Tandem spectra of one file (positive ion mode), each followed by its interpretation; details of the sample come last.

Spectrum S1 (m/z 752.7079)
{"peakList": [[479.4449, 100, "C31H59O3+"], [752.7104, 91, "C47H94NO5+ (precursor)"], [481.4592, 69, "C31H61O3+"], [453.4288, 39, "C29H57O3+"], [735.6804, 28, "C47H91O5+ (loss of NH3)"], [577.5200, 16], [507.4757, 12, "C33H63O3+"], [451.4102, 8], [535.5074, 8, "C35H67O3+"], [549.4782, 7], [493.4253, 6], [88.1142, 5], [389.3086, 3], [509.5030, 3], [537.5320, 3], [611.5339, 3], [537.5123, 2]]}
Assignment: Ion formula C47H94NO5+; adduct and structure open. Likely class: Glycerolipids. Confidence 0.99. Elutes at 612 s.

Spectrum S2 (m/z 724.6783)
{"peakList": [[689.6412, 100, "C45H85O4+ (loss of H2O + NH3)"], [724.6777, 67, "C45H90NO5+ (precursor)"], [425.3994, 24, "C27H53O3+"], [339.2877, 22, "C21H39O3+"], [451.4153, 8, "C29H55O3+"], [707.6517, 7, "C45H87O5+ (loss of NH3)"], [313.2738, 7, "C19H37O3+"]]}
Assignment: Lipid: DG 42:1 (C45H86O5, [M+NH4]+). Elutes at 574 s.

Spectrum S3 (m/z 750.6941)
{"peakList": [[750.6914, 100, "C47H92NO5+ (precursor)"], [477.4277, 97, "C31H57O3+"], [453.4282, 57, "C29H57O3+"], [479.4426, 46, "C31H59O3+"], [575.4976, 25], [451.4138, 17, "C29H55O3+"], [733.6674, 16, "C47H89O5+ (loss of NH3)"], [88.1133, 7], [505.4606, 7, "C33H61O3+"], [547.4654, 3], [481.4586, 2]]}
Assignment: Level 4: C47H92NO5+. Elutes at 597 s.

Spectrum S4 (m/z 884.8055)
{"peakList": [[884.7997, 100, "C57H106NO5+ (precursor)"], [537.5221, 39, "C35H69O3+"], [867.7758, 34, "C57H103O5+ (loss of NH3)"], [563.5381, 29, "C37H71O3+"], [611.5381, 28, "C41H71O3+"], [625.5160, 11], [601.5158, 11, "C39H69O4+"], [613.5521, 8, "C41H73O3+"], [535.5050, 8, "C35H67O3+"], [585.5217, 5, "C39H69O3+"], [561.5224, 4, "C37H69O3+"], [627.5275, 4], [639.5681, 3, "C43H75O3+"], [599.4992, 3, "C39H67O4+"], [313.2547, 3], [509.4893, 2, "C33H65O3+"], [587.5356, 2, "C39H71O3+"], [597.4843, 2], [287.2357, 1], [615.5676, 1], [626.5200, 1], [598.4865, 1]]}
Assignment: Ion C57H106NO5+, likely [M+NH4]+ of C57H102O5; structure open. Likely class: Glycerolipids. Confidence 0.99. Elutes at 639 s.

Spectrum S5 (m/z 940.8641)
{"peakList": [[940.8623, 100, "C61H114NO5+ (precursor)"], [923.8345, 34, "C61H111O5+ (loss of NH3)"], [591.5664, 24, "C39H75O3+"], [667.5960, 13], [641.5817, 11, "C43H77O3+"], [565.5505, 11, "C37H73O3+"], [593.5811, 8], [653.5448, 7], [639.5646, 6], [619.5946, 6], [657.5786, 4, "C43H77O4+"], [589.5522, 4, "C39H73O3+"], [669.6108, 3], [655.5566, 3], [681.5784, 3], [617.5854, 2, "C41H77O3+"], [643.6011, 2, "C43H79O3+"], [615.5669, 2, "C41H75O3+"], [645.6140, 2, "C43H81O3+"], [613.5528, 2, "C41H73O3+"], [563.5359, 2, "C37H71O3+"], [671.6335, 2, "C45H83O3+"]]}
Assignment: Tentative composition C61H114NO5+. Elutes at 664 s.

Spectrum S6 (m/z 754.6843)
{"peakList": [[754.6912, 100, "C46H92NO6+ (precursor)"], [481.4233, 34, "C30H57O4+"], [509.4523, 23, "C32H61O4+"], [495.4399, 15, "C31H59O4+"], [537.4863, 13, "C34H65O4+"], [551.5019, 11, "C35H67O4+"], [523.4682, 9, "C33H63O4+"], [467.4078, 5, "C29H55O4+"], [719.6768, 3], [453.3896, 2], [579.5314, 2, "C37H71O4+ (loss of C9H21NO2)"], [565.5203, 2, "C36H69O4+ (loss of C10H23NO2)"], [737.7000, 1]]}
Assignment: Tentative composition C46H92NO6+. Elutes at 592 s.

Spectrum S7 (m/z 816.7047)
{"peakList": [[816.7029, 100, "C51H94NO6+ (precursor)"], [545.4545, 13, "C35H61O4+"], [521.4542, 11, "C33H61O4+"], [547.4700, 10, "C35H63O4+"], [571.4713, 10, "C37H63O4+"], [799.6761, 7, "C51H91O6+ (loss of NH3)"], [575.5001, 7, "C37H67O4+"], [543.4387, 6, "C35H59O4+"], [495.4396, 6, "C31H59O4+"], [573.4851, 5, "C37H65O4+"], [599.5009, 5, "C39H67O4+"], [519.4393, 3, "C33H59O4+"], [523.4686, 3, "C33H63O4+"], [493.4243, 3, "C31H57O4+"], [517.4227, 2, "C33H57O4+"], [601.5208, 2, "C39H69O4+"], [549.4848, 2, "C35H65O4+"], [781.6720, 2, "C51H89O5+ (loss of H2O + NH3)"], [285.2429, 1, "C17H33O3+"], [311.2574, 1, "C19H35O3+"], [261.2217, 1, "C18H29O+"], [313.2729, 1, "C19H37O3+"]]}
Assignment: Level 3: TG 48:4 | C51H90O6 | [M+NH4]+. Elutes at 582 s.

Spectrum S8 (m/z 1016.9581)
{"peakList": [[1016.9520, 100, "C65H126NO6+ (precursor)"], [717.6709, 19, "C47H89O4+"], [743.6863, 11, "C49H91O4+"], [577.5157, 6, "C37H69O4+"], [603.5313, 5, "C39H71O4+"], [715.6537, 4, "C47H87O4+"], [605.5464, 4, "C39H73O4+"], [689.6390, 2, "C45H85O4+"], [745.6999, 2], [771.7177, 2, "C51H95O4+"], [549.4840, 2], [631.5620, 2, "C41H75O4+"], [999.9257, 1, "C65H123O6+ (loss of NH3)"], [551.5007, 1], [523.4670, 1], [691.6536, 1], [579.5335, 1]]}
Assignment: triacylglycerol; TG 62:2; C65H122O6; [M+NH4]+. Elutes at 703 s.

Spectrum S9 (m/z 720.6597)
{"peakList": [[369.3502, 100, "C27H45+"], [720.6608, 58, "C49H86NO2+ (precursor)"], [605.5475, 28, "C42H71NO+•"], [579.5365, 7], [661.5883, 3], [161.1301, 2], [243.2002, 2]]}
Assignment: Ion formula C49H86NO2+; adduct and structure open. Likely class: Steroids and steroid derivatives. Confidence 0.99. Elutes at 663 s.

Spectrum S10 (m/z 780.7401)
{"peakList": [[780.7407, 100, "C49H98NO5+ (precursor)"], [509.4917, 88, "C33H65O3+"], [507.4740, 62, "C33H63O3+"], [535.5073, 49, "C35H67O3+"], [763.7157, 24, "C49H95O5+ (loss of NH3)"], [537.5231, 21, "C35H69O3+"], [481.4606, 19, "C31H61O3+"], [521.4559, 16], [745.6248, 8], [563.5372, 7, "C37H71O3+"], [577.5167, 6], [479.4416, 4, "C31H59O3+"], [88.1140, 2], [523.4728, 2], [565.5557, 2]]}
Assignment: Ion C49H98NO5+, likely [M+NH4]+ of C49H94O5; structure open. Likely class: Glycerolipids. Confidence 0.95. Elutes at 628 s.

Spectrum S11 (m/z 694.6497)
{"peakList": [[369.3513, 100, "C27H45+"], [579.5315, 83], [694.6470, 38, "C47H84NO2+ (precursor)"]]}
Assignment: cholesteryl ester; CE 20:2; C47H80O2; [M+NH4]+. Elutes at 660 s.

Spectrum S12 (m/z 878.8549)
{"peakList": [[878.8467, 100, "C56H112NO5+ (precursor)"], [605.5815, 60, "C40H77O3+"], [591.5642, 39], [579.5690, 33, "C38H75O3+"], [861.8199, 17, "C56H109O5+ (loss of NH3)"], [619.6011, 12, "C41H79O3+"], [577.5520, 8, "C38H73O3+"], [633.6163, 8, "C42H81O3+"], [565.5571, 7, "C37H73O3+"], [607.5897, 7], [551.5349, 5, "C36H71O3+"], [593.5840, 5, "C39H77O3+"], [563.5341, 3], [577.5218, 3], [383.3298, 3, "C27H43O+"], [549.5181, 2], [619.5585, 2], [565.5242, 2], [523.5006, 2], [647.6285, 1], [549.4825, 1], [563.5071, 1]]}
Assignment: Ion C56H112NO5+, likely [M+NH4]+ of C56H108O5; structure open. Likely class: Glycerolipids. Confidence 0.95. Elutes at 673 s.

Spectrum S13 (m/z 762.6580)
{"peakList": [[762.6509, 100, "C47H88NO6+ (precursor)"], [495.4398, 38, "C31H59O4+"], [184.0727, 21], [493.4208, 13, "C31H57O4+"], [545.4560, 8, "C35H61O4+"], [519.4406, 7, "C33H59O4+"], [489.3918, 7, "C31H53O4+"], [517.4216, 5, "C33H57O4+"], [547.4739, 5, "C35H63O4+"], [577.5153, 4, "C37H69O4+ (loss of C10H19NO2)"], [521.4564, 4, "C33H61O4+"], [491.4035, 3], [369.3430, 3], [233.1900, 3, "C16H25O+"], [185.0744, 2], [745.6337, 2, "C47H85O6+ (loss of NH3)"], [727.6555, 2], [727.6923, 2], [517.4390, 1], [186.0760, 1], [727.5984, 1], [744.6238, 1]]}
Assignment: [M+NH4]+ of TG 44:3, C47H84O6 (rule-based lipid annotation). Elutes at 567 s.

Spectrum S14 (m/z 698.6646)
{"peakList": [[663.6251, 100, "C43H83O4+ (loss of H2O + NH3)"], [698.6657, 39, "C43H88NO5+ (precursor)"], [425.3972, 21, "C27H53O3+"], [313.2723, 16, "C19H37O3+"], [453.4303, 7, "C29H57O3+"], [285.2420, 7, "C17H33O3+"], [681.6458, 5], [663.7168, 2]]}
Assignment: DG 40:0, C43H84O5, [M+NH4]+; diacylglycerol by its class-specific fragments. Elutes at 574 s.

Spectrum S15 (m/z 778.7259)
{"peakList": [[778.7244, 100, "C49H96NO5+ (precursor)"], [505.4595, 73, "C33H61O3+"], [743.6188, 50], [481.4592, 40, "C31H61O3+"], [507.4759, 39, "C33H63O3+"], [479.4416, 16, "C31H59O3+"], [761.7056, 14], [473.3316, 12], [575.5013, 10], [535.5031, 10], [533.4866, 9], [453.4301, 9, "C29H57O3+"], [116.1432, 8], [561.5143, 7], [725.6104, 7], [603.5325, 6], [221.0445, 5], [761.6690, 5], [387.2896, 4, "C25H39O3+"], [477.4271, 4, "C31H57O3+"], [461.2916, 3], [589.5512, 3]]}
Assignment: Ion C49H96NO5+, likely [M+NH4]+ of C49H92O5; structure open. Likely class: Glycerolipids. Confidence 0.90. Elutes at 614 s.

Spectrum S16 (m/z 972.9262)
{"peakList": [[972.9205, 100, "C63H122NO5+ (precursor)"], [699.6603, 45], [673.6445, 24, "C45H85O3+"], [675.6567, 22], [955.8989, 14], [701.6750, 13, "C47H89O3+"], [647.6275, 11], [603.5309, 4], [575.4968, 4], [621.6164, 3, "C41H81O3+"], [601.5151, 3], [671.6322, 2], [649.6441, 2, "C43H85O3+"], [645.6135, 2], [727.6860, 1], [629.5463, 1]]}
Assignment: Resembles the [M+NH4]+ spectrum of TG O-54:3 (m/z 888.8379); the precursor differs by +C6H12. 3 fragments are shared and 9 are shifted. That gives C63H118O5 ([M+NH4]+). The formula is firmer than the structure. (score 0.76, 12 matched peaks). Elutes at 702 s.

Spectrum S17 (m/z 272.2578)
{"peakList": [[255.2311, 100, "C16H31O2+ (loss of NH3)"], [237.2201, 41, "C16H29O+ (loss of H2O + NH3)"], [219.2089, 28, "C16H27+ (loss of 2 H2O + NH3)"], [272.2557, 19, "C16H34NO2+ (precursor)"], [88.1130, 13], [135.1159, 9, "C10H15+ (loss of C6H19NO2)"], [149.1320, 8, "C11H17+ (loss of C5H17NO2)"], [255.1565, 8], [237.1824, 7], [121.1011, 6, "C9H13+ (loss of C7H21NO2)"], [254.2130, 6], [102.1283, 6], [69.0719, 6], [255.1257, 6], [255.1937, 6], [163.1460, 6], [83.0866, 4], [81.0716, 4], [139.1105, 4], [237.1473, 4], [95.0863, 4], [153.1259, 4]]}
Assignment: Ion formula C16H34NO2+; adduct and structure open. Confidence 1.00. Elutes at 868 s.

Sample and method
Source: Homo sapiens
Material: cultured cells
Genotype: ACADM knockdown (shACADM6)
Strain: GSC 8-11
Project: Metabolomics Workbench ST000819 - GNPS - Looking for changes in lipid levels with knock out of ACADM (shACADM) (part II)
Tags: Metabolomics Workbench, ST000819, MS analysis
